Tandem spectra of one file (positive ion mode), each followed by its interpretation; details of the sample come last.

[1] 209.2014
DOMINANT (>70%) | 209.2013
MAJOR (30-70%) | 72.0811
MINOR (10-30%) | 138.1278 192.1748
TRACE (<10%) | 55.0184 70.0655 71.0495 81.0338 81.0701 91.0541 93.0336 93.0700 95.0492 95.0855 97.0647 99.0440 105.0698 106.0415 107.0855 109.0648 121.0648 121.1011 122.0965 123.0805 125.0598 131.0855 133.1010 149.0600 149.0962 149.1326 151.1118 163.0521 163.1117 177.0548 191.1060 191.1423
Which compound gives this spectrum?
C13H25N2+; most likely C13H24N2 as [M+H]+. No structure assigned. Retention 220 s.
Fragment ions: 209.2013: precursor; 192.1748: C13H22N+; 149.1326: C11H17+; 138.1278: C9H16N+; 122.0965: C8H12N+; 121.1011: C9H13+; 107.0855: C8H11+; 95.0855: C7H11+; 93.0700: C7H9+; 91.0541: C7H7+; 81.0701: C6H9+; 72.0811: C4H10N+

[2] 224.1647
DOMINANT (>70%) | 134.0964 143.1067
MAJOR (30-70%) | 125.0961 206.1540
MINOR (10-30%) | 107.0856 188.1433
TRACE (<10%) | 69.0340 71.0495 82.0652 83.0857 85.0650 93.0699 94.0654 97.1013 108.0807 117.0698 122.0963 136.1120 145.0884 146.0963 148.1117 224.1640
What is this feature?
Composition C13H22NO2+; not identified further. Retention 223 s.
Fragment ions: 224.1640: precursor; 206.1540: C13H20NO+; 188.1433: C13H18N+; 146.0963: C10H12N+; 143.1067: C8H15O2+; 134.0964: C9H12N+; 125.0961: C8H13O+; 122.0963: C8H12N+; 108.0807: C7H10N+; 107.0856: C8H11+; 97.1013: C7H13+; 71.0495: C4H7O+

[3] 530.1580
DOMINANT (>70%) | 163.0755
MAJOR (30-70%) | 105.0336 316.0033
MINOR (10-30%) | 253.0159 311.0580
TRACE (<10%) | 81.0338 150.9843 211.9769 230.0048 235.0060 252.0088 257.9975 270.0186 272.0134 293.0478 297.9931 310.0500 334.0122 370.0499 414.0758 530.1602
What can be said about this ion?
No confident match or formula. Retention 227 s.

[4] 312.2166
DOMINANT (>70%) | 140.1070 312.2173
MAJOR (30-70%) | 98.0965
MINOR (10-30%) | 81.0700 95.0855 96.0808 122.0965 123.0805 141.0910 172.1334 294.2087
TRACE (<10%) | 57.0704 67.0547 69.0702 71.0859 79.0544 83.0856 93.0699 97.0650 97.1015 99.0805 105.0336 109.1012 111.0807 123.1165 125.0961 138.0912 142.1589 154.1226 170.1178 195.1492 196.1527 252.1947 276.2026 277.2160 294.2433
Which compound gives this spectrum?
Composition C17H30NO4+; not identified further. Retention 232 s.
Fragment ions: 312.2173: precursor; 172.1334: C9H18NO2+; 154.1226: C9H16NO+; 141.0910: C8H13O2+; 140.1070: C8H14NO+; 125.0961: C8H13O+; 123.0805: C8H11O+; 122.0965: C8H12N+; 109.1012: C8H13+; 105.0336: C7H5O+; 99.0805: C6H11O+; 98.0965: C6H12N+; 96.0808: C6H10N+; 95.0855: C7H11+; 93.0699: C7H9+; 83.0856: C6H11+; 81.0700: C6H9+; 79.0544: C6H7+; 71.0859: C5H11+; 69.0702: C5H9+; 67.0547: C5H7+; 57.0704: C4H9+

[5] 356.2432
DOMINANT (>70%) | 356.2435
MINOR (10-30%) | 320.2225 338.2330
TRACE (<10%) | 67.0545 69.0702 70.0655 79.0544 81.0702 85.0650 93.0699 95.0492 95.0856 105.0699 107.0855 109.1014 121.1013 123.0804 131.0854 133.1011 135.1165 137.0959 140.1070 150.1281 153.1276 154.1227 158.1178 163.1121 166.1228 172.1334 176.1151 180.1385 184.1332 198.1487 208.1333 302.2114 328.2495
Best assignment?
Composition C19H34NO5+; not identified further. Retention 237 s.
Fragment ions: 356.2435: precursor; 338.2330: C19H32NO4+; 328.2495: C18H34NO4+; 320.2225: C19H30NO3+; 302.2114: C19H28NO2+; 208.1333: C12H18NO2+; 198.1487: C11H20NO2+; 184.1332: C10H18NO2+; 180.1385: C11H18NO+; 172.1334: C9H18NO2+; 166.1228: C10H16NO+; 163.1121: C11H15O+; 158.1178: C8H16NO2+; 154.1227: C9H16NO+; 153.1276: C10H17O+; 150.1281: C10H16N+; 140.1070: C8H14NO+; 137.0959: C9H13O+; 135.1165: C10H15+; 133.1011: C10H13+; 131.0854: C10H11+; 123.0804: C8H11O+; 121.1013: C9H13+; 109.1014: C8H13+; 107.0855: C8H11+; 105.0699: C8H9+; 95.0856: C7H11+; 95.0492: C6H7O+; 93.0699: C7H9+; 85.0650: C5H9O+; 81.0702: C6H9+; 79.0544: C6H7+; 70.0655: C4H8N+; 69.0702: C5H9+; 67.0545: C5H7+

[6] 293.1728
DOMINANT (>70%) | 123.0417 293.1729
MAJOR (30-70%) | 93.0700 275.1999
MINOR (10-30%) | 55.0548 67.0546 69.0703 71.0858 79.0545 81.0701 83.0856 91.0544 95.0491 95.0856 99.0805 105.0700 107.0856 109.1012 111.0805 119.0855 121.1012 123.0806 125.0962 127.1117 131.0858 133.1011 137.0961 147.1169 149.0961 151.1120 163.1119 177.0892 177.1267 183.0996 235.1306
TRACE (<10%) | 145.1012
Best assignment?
Composition C15H26NaO4+; not identified further. Possibly formed in the source. Retention 238 s.
Fragment ions: 293.1729: precursor; 235.1306: C12H20NaO3+; 183.0996: C8H16NaO3+; 177.1267: C12H17O+; 177.0892: C9H14NaO2+; 163.1119: C11H15O+; 151.1120: C10H15O+; 149.0961: C10H13O+; 147.1169: C11H15+; 145.1012: C11H13+; 137.0961: C9H13O+; 133.1011: C10H13+; 131.0858: C10H11+; 127.1117: C8H15O+; 125.0962: C8H13O+; 123.0806: C8H11O+; 123.0417: C5H8NaO2+; 121.1012: C9H13+; 119.0855: C9H11+; 111.0805: C7H11O+; 109.1012: C8H13+; 107.0856: C8H11+; 105.0700: C8H9+; 99.0805: C6H11O+; 95.0856: C7H11+; 95.0491: C6H7O+; 93.0700: C7H9+; 91.0544: C7H7+; 83.0856: C6H11+; 81.0701: C6H9+; 79.0545: C6H7+; 71.0858: C5H11+; 69.0703: C5H9+; 67.0546: C5H7+; 55.0548: C4H7+

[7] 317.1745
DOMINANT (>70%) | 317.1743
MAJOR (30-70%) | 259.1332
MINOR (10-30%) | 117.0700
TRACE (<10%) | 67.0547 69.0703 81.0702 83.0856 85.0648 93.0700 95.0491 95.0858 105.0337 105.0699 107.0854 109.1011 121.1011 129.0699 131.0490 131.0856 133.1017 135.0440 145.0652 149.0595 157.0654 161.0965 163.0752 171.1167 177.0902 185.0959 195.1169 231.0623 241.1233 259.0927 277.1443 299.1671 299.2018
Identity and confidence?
Precursor ion composition C19H25O4+; no structure assigned. Retention 241 s.
Fragment ions: 317.1743: precursor; 277.1443: C16H21O4+; 259.1332: C16H19O3+; 241.1233: C16H17O2+; 177.0902: C11H13O2+; 171.1167: C13H15+; 163.0752: C10H11O2+; 149.0595: C9H9O2+; 145.0652: C10H9O+; 135.0440: C8H7O2+; 133.1017: C10H13+; 131.0856: C10H11+; 131.0490: C9H7O+; 129.0699: C10H9+; 117.0700: C9H9+; 109.1011: C8H13+; 107.0854: C8H11+; 105.0699: C8H9+; 105.0337: C7H5O+; 95.0858: C7H11+; 95.0491: C6H7O+; 93.0700: C7H9+; 83.0856: C6H11+; 81.0702: C6H9+; 69.0703: C5H9+; 67.0547: C5H7+

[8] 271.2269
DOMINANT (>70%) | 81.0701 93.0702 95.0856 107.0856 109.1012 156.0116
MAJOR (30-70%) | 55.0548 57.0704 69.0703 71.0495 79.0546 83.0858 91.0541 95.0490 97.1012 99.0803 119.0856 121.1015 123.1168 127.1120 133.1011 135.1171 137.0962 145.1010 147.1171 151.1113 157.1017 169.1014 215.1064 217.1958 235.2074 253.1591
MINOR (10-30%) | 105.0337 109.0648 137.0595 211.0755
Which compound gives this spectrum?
C16H31O3+; most likely C16H30O3 as [M+H]+. No structure assigned. Retention 245 s.
Fragment ions: 217.1958: C16H25+; 147.1171: C11H15+; 145.1010: C11H13+; 137.0962: C9H13O+; 135.1171: C10H15+; 133.1011: C10H13+; 127.1120: C8H15O+; 123.1168: C9H15+; 121.1015: C9H13+; 119.0856: C9H11+; 109.1012: C8H13+; 109.0648: C7H9O+; 107.0856: C8H11+; 99.0803: C6H11O+; 97.1012: C7H13+; 95.0856: C7H11+; 95.0490: C6H7O+; 93.0702: C7H9+; 91.0541: C7H7+; 83.0858: C6H11+; 81.0701: C6H9+; 79.0546: C6H7+; 71.0495: C4H7O+; 69.0703: C5H9+; 57.0704: C4H9+; 55.0548: C4H7+

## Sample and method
Source: Homo sapiens
Acquired on: Q Exactive
Run details: method: C18 reverse phase, positive ESI, Q Exactive; time: day 5; treatment: bacteriophage therapy with antibiotics; clinical group: Staphylococcus aureus device infection; material: saliva swab; extract: methanol-water (4:1)
Study: Bacteriophage
MassIVE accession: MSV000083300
